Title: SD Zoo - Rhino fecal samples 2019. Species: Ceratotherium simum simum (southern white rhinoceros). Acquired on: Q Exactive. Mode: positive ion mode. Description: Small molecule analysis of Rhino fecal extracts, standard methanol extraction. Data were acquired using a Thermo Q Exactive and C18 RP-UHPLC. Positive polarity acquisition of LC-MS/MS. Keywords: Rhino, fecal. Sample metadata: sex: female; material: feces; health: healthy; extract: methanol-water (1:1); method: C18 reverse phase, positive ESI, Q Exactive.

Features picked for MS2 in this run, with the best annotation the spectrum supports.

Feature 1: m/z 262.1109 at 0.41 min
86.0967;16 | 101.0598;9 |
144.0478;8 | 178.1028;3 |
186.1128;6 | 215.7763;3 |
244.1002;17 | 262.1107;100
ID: Ion formula probably C11H20NO4S+.
Fragment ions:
262.1107: precursor
244.1002: C11H18NO3S+ (H2O lost)
186.1128: C9H16NO3+ (C2H4OS lost)
144.0478: C6H10NOS+
101.0598: C5H9O2+
86.0967: C5H12N+

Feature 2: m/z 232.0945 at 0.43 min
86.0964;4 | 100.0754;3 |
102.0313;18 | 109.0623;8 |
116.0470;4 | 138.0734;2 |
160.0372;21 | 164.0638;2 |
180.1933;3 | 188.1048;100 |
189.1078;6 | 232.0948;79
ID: C11H15NNaO3+; most likely C11H15NO3 as [M+Na]+. No structure assigned.
Fragment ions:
232.0948: precursor
188.1048: C10H15NNaO+ (CO2 lost)
160.0372: C7H7NNaO2+ (C4H8O lost)
109.0623: C5H10NaO+
102.0313: C5H5NNa+
86.0964: C5H12N+

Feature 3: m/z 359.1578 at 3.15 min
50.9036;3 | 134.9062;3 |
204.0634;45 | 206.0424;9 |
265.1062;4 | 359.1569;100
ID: The ion is C17H24N2NaO5+. Class: Carboxylic acids and derivatives.
Fragment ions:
359.1569: precursor
265.1062: C14H17O5+ (C3H7N2Na lost)
206.0424: C8H9NNaO4+
204.0634: C9H11NNaO3+

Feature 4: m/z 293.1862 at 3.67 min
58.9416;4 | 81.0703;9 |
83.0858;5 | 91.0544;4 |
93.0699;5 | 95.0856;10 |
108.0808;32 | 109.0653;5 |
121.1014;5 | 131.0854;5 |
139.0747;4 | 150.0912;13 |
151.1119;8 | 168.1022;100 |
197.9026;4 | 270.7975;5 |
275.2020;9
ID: The ion is C16H25N2O3+.
Fragment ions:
168.1022: C9H14NO2+
151.1119: C10H15O+
150.0912: C9H12NO+
139.0747: C8H11O2+
131.0854: C10H11+
121.1014: C9H13+
109.0653: C7H9O+
108.0808: C7H10N+
95.0856: C7H11+
93.0699: C7H9+
83.0858: C6H11+
81.0703: C6H9+

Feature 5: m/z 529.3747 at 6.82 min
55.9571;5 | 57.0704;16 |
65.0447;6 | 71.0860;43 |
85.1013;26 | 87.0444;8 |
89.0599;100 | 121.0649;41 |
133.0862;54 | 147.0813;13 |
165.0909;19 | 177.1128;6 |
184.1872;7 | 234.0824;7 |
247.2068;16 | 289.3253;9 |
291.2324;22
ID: C29H53O8+; most likely C29H52O8 as [M+H]+. No structure assigned. Class: Phenol ethers.
Fragment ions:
291.2324: C19H31O2+
247.2068: C17H27O+
165.0909: C10H13O2+
147.0813: C10H11O+
121.0649: C8H9O+
87.0444: C4H7O2+
85.1013: C6H13+
71.0860: C5H11+
57.0704: C4H9+
Candidates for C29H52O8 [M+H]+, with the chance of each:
CCCCCCCCCc1ccc(OCCOCCOCCOCCOCCOCCOCCO)cc1 (43%)
CCCCCCC(C)(C)c1ccc(OCCOCCOCCOCCOCCOCCOCCO)cc1 (5%)
CCCCCCCCCc1ccccc1OCCOCCOCCOCCOCCOCCOCCO (3%)
other (49%)

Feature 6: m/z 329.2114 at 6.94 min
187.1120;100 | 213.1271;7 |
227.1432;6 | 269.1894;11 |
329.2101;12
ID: C21H29O3+; most likely C21H28O3 as [M+H]+. No structure assigned. Class: Prenol lipids.
Fragment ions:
329.2101: precursor
269.1894: C19H25O+ (C2H4O2 lost)
227.1432: C16H19O+
213.1271: C15H17O+
187.1120: C13H15O+
Candidates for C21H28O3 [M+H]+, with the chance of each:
methyl 7-oxodehydroabietate, COC(=O)C1(C)CCCC2(C)c3ccc(C(C)C)cc3C(=O)CC12 (49%)
COC(=O)C1(C)CCCC2(C)c3cc(O)c(C(C)C)cc3C=CC12 (14%)
C=C(C)c1cc(O)cc2c1CCC1C(C)(C(=O)OC)CCCC21C (6%)
other (31%)

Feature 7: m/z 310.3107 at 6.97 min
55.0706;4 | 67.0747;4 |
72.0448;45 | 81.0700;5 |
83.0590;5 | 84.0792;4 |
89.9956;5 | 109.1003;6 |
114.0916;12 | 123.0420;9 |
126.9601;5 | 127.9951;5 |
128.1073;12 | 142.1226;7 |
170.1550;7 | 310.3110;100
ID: C20H40NO+; most likely C20H39NO as [M+H]+. No structure assigned.
Fragment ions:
310.3110: precursor
170.1550: C10H20NO+
142.1226: C8H16NO+
128.1073: C7H14NO+
114.0916: C6H12NO+
109.1003: C8H13+
81.0700: C6H9+
72.0448: C3H6NO+
